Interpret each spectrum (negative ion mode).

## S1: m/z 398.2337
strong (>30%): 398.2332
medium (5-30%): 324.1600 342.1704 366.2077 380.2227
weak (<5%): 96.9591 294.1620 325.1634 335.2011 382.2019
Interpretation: Ion formula C24H32NO4-; adduct and structure open. Estimated probability 1.00. CE 50.
Peak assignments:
- 398.2332 precursor
- 382.2019 C23H28NO4-
- 380.2227 C24H30NO3-
- 366.2077 C23H28NO3-
- 342.1704 C20H24NO4-
- 335.2011 C23H27O2-
- 324.1600 C20H22NO3-
- 294.1620 C20H22O2-•

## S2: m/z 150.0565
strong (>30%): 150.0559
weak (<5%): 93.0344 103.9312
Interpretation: C8H8NO2-; most likely C8H9NO2 as [M-H]-. No structure assigned. Estimated probability 0.93. CE 10.
Peak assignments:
- 150.0559 precursor
- 93.0344 C6H5O-

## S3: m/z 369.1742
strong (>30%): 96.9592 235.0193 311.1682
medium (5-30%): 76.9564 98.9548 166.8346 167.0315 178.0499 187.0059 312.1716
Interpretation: C19H29O5S-; most likely C19H30O5S as [M-H]-. No structure assigned. Estimated probability 0.94. CE 25.
Possible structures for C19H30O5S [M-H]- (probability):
- epiandrosterone sulfate, CC12CCC3C(CCC4CC(OS(=O)(=O)O)CCC43C)C1CCC2=O: 0.30
- 4-androsten-3beta,17beta-diol 17-sulfate, CC12CCC(O)C=C1CCC1C2CCC2(C)C(OS(=O)(=O)O)CCC12: 0.18
- other: 0.52
Peak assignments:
- 311.1682 C17H27O3S-
- 187.0059 C7H7O4S-
- 96.9592 HO4S-

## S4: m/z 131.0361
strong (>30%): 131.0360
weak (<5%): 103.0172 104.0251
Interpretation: Ion formula C6H3N4-; adduct and structure open. Estimated probability 1.00. CE 25.

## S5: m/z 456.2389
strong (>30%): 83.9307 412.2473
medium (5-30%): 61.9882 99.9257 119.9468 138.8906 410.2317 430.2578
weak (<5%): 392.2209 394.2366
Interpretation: No annotation. CE 40.

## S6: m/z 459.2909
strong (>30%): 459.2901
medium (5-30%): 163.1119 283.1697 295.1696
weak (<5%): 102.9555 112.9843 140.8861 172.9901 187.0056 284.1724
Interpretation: Ion formula C31H39O3-; adduct and structure open. Estimated probability 0.98. CE 30.
Peak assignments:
- 459.2901 precursor
- 295.1696 C20H23O2-
- 283.1697 C19H23O2-
- 163.1119 C11H15O-

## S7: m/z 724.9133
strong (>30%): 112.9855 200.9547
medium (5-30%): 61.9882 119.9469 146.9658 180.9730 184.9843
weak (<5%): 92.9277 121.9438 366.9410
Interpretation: No annotation. CE 40.

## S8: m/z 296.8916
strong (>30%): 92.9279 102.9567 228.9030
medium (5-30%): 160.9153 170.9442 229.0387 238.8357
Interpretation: No confident match or formula. CE 10.

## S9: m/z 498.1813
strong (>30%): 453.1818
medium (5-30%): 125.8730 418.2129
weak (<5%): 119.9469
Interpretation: Unknown. CE 40.

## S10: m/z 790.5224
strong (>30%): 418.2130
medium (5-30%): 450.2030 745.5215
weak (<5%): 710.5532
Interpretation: No confident match or formula. CE 30.

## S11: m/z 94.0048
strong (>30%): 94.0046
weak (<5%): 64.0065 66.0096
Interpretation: C3N3O-; most likely C3HN3O as [M-H]-. No structure assigned. Estimated probability 0.97. CE 10.
Possible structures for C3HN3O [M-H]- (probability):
- 2-hydroxyiminopropanedinitrile, N#CC(C#N)=NO: 0.31
- other: 0.69

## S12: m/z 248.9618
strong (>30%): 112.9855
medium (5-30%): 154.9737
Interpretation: Unknown. CE 15.

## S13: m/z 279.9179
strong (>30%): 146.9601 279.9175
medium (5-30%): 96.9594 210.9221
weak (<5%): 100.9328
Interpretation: [M-H]-, C2HF6NO4S2, O=S(=O)(NS(=O)(=O)C(F)(F)F)C(F)(F)F, 1,1,1-Trifluoro-N-((trifluoromethyl)sulfonyl)methanesulfonamide [level 2] Isomers are not excluded. CE 30.

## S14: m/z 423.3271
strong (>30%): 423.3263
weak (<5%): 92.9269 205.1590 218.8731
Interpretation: C29H43O2-; most likely C29H44O2 as [M-H]-. No structure assigned. Likely class: Benzene and substituted derivatives. Estimated probability 0.90. CE 25.
Possible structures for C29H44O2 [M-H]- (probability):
- CC(C)(C)c1cc(Cc2cc(C(C)(C)C)cc(C(C)(C)C)c2O)c(O)c(C(C)(C)C)c1: 0.09
- Antioxidant 702, CC(C)(C)c1cc(Cc2cc(C(C)(C)C)c(O)c(C(C)(C)C)c2)cc(C(C)(C)C)c1O: 0.08
- 2,6-dibutyl-4-[(2,6-dibutyl-4-hydroxyphenyl)methyl]phenol, CCCCc1cc(Cc2c(CCCC)cc(O)cc2CCCC)cc(CCCC)c1O: 0.07
- CCCCCCCc1cc(C)cc(Cc2cc(C)cc(CCCCCCC)c2O)c1O: 0.06
- 2-[(2-hydroxy-4-octylphenyl)methyl]-5-octylphenol, CCCCCCCCc1ccc(Cc2ccc(CCCCCCCC)cc2O)c(O)c1: 0.04
- other: 0.66
Peak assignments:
- 423.3263 precursor
- 205.1590 C14H21O-

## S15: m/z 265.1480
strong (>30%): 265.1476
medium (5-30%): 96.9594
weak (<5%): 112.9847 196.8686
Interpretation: C12H25O4S-; most likely C12H26O4S as [M-H]-. No structure assigned. Estimated probability 0.93. CE 25.
Possible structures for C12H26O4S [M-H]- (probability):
- Dodecyl sulfate, CCCCCCCCCCCCOS(=O)(=O)O: 0.26
- dodecan-5-yl hydrogen sulfate, CCCCCCCC(CCCC)OS(=O)(=O)O: 0.06
- dodecan-4-yl hydrogen sulfate, CCCCCCCCC(CCC)OS(=O)(=O)O: 0.05
- dodecan-6-yl hydrogen sulfate, CCCCCCC(CCCCC)OS(=O)(=O)O: 0.04
- other: 0.59
Peak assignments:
- 265.1476 precursor
- 96.9594 HO4S-

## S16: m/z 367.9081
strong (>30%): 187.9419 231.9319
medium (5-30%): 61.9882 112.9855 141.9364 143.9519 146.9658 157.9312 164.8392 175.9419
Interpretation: Unassigned. CE 30.

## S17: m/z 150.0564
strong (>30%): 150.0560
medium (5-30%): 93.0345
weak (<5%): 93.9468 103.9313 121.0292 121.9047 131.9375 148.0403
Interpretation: C8H8NO2-; most likely C8H9NO2 as [M-H]-. No structure assigned. Estimated probability 0.93. CE 15.
Possible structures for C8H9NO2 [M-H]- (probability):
- 2-hydroxy-N-methylbenzamide, CNC(=O)c1ccccc1O: 0.15
- other: 0.85
Peak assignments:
- 150.0560 precursor
- 121.0292 C7H5O2-
- 93.0345 C6H5O-

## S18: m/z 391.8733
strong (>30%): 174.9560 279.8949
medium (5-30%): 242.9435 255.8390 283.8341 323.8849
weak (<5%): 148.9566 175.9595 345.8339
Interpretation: No confident match or formula. CE 20.

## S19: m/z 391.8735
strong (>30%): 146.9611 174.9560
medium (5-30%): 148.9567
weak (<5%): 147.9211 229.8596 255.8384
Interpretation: Unknown. CE 40.

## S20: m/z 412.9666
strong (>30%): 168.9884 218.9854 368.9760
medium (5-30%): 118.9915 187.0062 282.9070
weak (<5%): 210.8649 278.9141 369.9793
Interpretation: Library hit: Perfluorooctanoic acid; C8HF15O2; [M-H]-; O=C(O)C(F)(F)C(F)(F)C(F)(F)C(F)(F)C(F)(F)C(F)(F)C(F)(F)F. CE 20.

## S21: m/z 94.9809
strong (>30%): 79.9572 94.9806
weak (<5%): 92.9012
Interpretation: CH3O3S-; most likely CH4O3S as [M-H]-. No structure assigned. Likely class: Organic sulfonic acids and derivatives. Estimated probability 0.99. CE 25.
Possible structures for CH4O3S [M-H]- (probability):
- Methanesulfonic acid, CS(=O)(=O)O: 0.30
- methanesulfinoperoxoic acid, CS(=O)OO: 0.08
- other: 0.62

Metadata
Species named by the depositors: Homo sapiens
Project: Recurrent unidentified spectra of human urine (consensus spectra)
